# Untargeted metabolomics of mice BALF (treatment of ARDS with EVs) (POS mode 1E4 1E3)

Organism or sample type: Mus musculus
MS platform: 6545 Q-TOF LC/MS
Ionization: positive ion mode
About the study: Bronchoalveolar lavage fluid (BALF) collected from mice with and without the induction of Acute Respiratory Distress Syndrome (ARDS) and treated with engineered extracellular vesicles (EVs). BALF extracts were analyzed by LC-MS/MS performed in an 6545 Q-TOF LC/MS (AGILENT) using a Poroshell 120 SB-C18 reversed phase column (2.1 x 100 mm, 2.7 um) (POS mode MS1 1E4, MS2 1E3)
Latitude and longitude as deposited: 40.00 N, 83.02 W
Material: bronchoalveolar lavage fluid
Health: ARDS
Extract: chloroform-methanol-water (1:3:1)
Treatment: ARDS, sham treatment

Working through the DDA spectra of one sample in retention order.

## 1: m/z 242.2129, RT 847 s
strong (>30%): 81.0702 [C6H9+ (loss of C8H19NO2)] 83.0839 95.0863 [C7H11+ (loss of C7H17NO2)] 147.1174 [C11H15+ (loss of C3H13NO2)]
medium (5-30%): 55.0539 [C4H7+ (loss of C10H21NO2)] 71.0481 [C4H7O+ (loss of C10H21NO)] 71.0833 88.0737 93.0688 97.0266 100.0753 [C5H10NO+ (loss of C9H18O)] 109.0968 121.0634 126.9699 133.1023 [C10H13+ (loss of C4H15NO2)] 137.1295 155.0784 159.1127 177.9539 178.8833 191.9402 192.9369 207.1751 [C14H23O+ (loss of H2O + NH3)] 242.2147 [precursor]
weak (<5%): 69.0681 94.0722 125.0987 226.0878
What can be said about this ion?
Composition C14H28NO2+; not identified further.
Structure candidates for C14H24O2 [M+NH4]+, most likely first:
- Neryl butyrate, CCCC(=O)OCC=C(C)CCC=C(C)C: 7%
- geranyl isobutyrate, CC(C)=CCCC(C)=CCOC(=O)C(C)C: 6%
- something else: 87%

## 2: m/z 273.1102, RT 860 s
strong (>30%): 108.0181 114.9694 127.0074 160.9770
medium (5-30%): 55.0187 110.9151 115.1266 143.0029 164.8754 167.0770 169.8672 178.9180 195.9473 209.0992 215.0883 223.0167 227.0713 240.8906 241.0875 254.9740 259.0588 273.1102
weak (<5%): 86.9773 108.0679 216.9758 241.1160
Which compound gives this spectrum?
No annotation.

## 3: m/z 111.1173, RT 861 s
strong (>30%): 69.0697 [C5H9+ (loss of C3H6)]
medium (5-30%): 55.0548 [C4H7+ (loss of C4H8)] 62.9910 77.0367 78.9950 79.0539 83.0475 83.0856 [C6H11+ (loss of C2H4)]
What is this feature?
Composition C8H15+; not identified further.

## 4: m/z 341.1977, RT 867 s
strong (>30%): 149.0596 [C9H9O2+ (loss of C9H20O4)] 163.1123 [C11H15O+ (loss of C7H14O5)] 267.1235 [C14H19O5+ (loss of C4H10O)]
medium (5-30%): 83.0500 [C5H7O+] 83.0843 84.9587 101.0323 101.0590 [C5H9O2+] 107.0484 [C7H7O+] 119.0676 124.1190 161.0823 211.1301 248.8845 268.1297 323.1834 [C18H27O5+ (loss of H2O)] 325.0969 341.2007
weak (<5%): 57.0705 [C4H9+] 60.0798 100.1134 129.0688 141.0154 211.0791 309.1138 311.1821 323.1402 324.1892
What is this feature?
Ion C18H29O6+, likely [M+H]+ of C18H28O6; structure open. Class: Benzene and substituted derivatives.
Structure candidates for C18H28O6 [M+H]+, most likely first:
- CC(C)(C)c1cc(CCC(=O)OCC(CO)(CO)CO)ccc1O (in silico): 21%
- something else: 79%

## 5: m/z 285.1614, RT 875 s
strong (>30%): 183.0918 [C12H11N2+ (loss of C5H10O2)] 211.0861 [C13H11N2O+ (loss of C4H10O)]
medium (5-30%): 210.0766 253.1329 [C16H17N2O+ (loss of CH4O)]
weak (<5%): 92.0257 92.0507 93.0552 122.1059 147.1172 159.0723 181.0913 202.9461 211.1343 216.9356 231.2136 234.9490 235.9043 242.1017 251.1313 253.1109 267.1951
Which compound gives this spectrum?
Ion C17H21N2O2+, likely [M+H]+ of C17H20N2O2; structure open.

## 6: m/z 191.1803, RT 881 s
strong (>30%): 55.0550 [C4H7+ (loss of C10H16)] 69.0694 [C5H9+ (loss of C9H14)] 83.0851 [C6H11+ (loss of C8H12)] 93.0699 [C7H9+ (loss of C7H14)] 107.0863 [C8H11+ (loss of C6H12)] 120.0951 135.1170 [C10H15+ (loss of C4H8)]
medium (5-30%): 57.0717 77.0376 [C6H5+ (loss of C8H18)] 78.0474 79.0548 [C6H7+ (loss of C8H16)] 81.9474 91.0537 [C7H7+ (loss of C7H16)] 95.0885 97.1014 [C7H13+ (loss of C7H10)] 105.0694 [C8H9+ (loss of C6H14)] 119.0848 [C9H11+ (loss of C5H12)] 121.0993 133.0992 162.1388 191.1779 [precursor]
weak (<5%): 59.0509 67.0545 [C5H7+ (loss of C9H16)] 81.0689 83.1132 108.0282 122.0207 128.9660
Annotation?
Composition C14H23+; not identified further.

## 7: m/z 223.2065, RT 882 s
strong (>30%): 59.0491 [C3H7O+ (loss of C12H20)] 107.0844 135.1168 [C10H15+ (loss of C5H12O)] 139.1112 [C9H15O+ (loss of C6H12)] 223.2043 [precursor]
medium (5-30%): 57.0709 [C4H9+ (loss of C11H18O)] 69.0664 73.0661 83.0864 [C6H11+ (loss of C9H16O)] 98.9733 109.1009 [C8H13+ (loss of C7H14O)] 115.1121 [C7H15O+ (loss of C8H12)] 119.0839 121.1021 [C9H13+ (loss of C6H14O)] 125.0983 149.1340 167.1443 [C11H19O+ (loss of C4H8)] 181.1578 [C12H21O+ (loss of C3H6)] 190.9787 191.1769
weak (<5%): 67.0544 83.0485 95.0836 105.0691 137.1337 147.1152 163.1441 190.9110
Annotation?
Ion C15H27O+, likely [M+H]+ of C15H26O; structure open.
Structure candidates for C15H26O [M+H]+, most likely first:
- nerolidol, C=CC(C)(O)CCC=C(C)CCC=C(C)C: 21%
- Dihydro-beta-agarofuran, CC1CCCC2(C)CCC3CC12OC3(C)C: 7%
- 5,6,9,9-tetramethyl-10-oxatricyclo[6.2.2.01,6]dodecane, CC1CCCC23CCC(CC12C)C(C)(C)O3: 5%
- Liguloxide, CC1CCC2CC3(OC2(C)C)C(C)CCC13: 3%
- something else: 64%

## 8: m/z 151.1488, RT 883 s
strong (>30%): 57.0693 [C4H9+ (loss of C7H10)] 95.0855 [C7H11+ (loss of C4H8)] 109.1007 [C8H13+ (loss of C3H6)]
medium (5-30%): 55.0513 67.0525 69.0697 [C5H9+ (loss of C6H10)] 84.9595 101.0098 109.0611 123.1189 151.1459
weak (<5%): 81.0662 119.0190 123.1578 133.0217 135.0843
What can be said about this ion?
Composition C11H19+; not identified further.
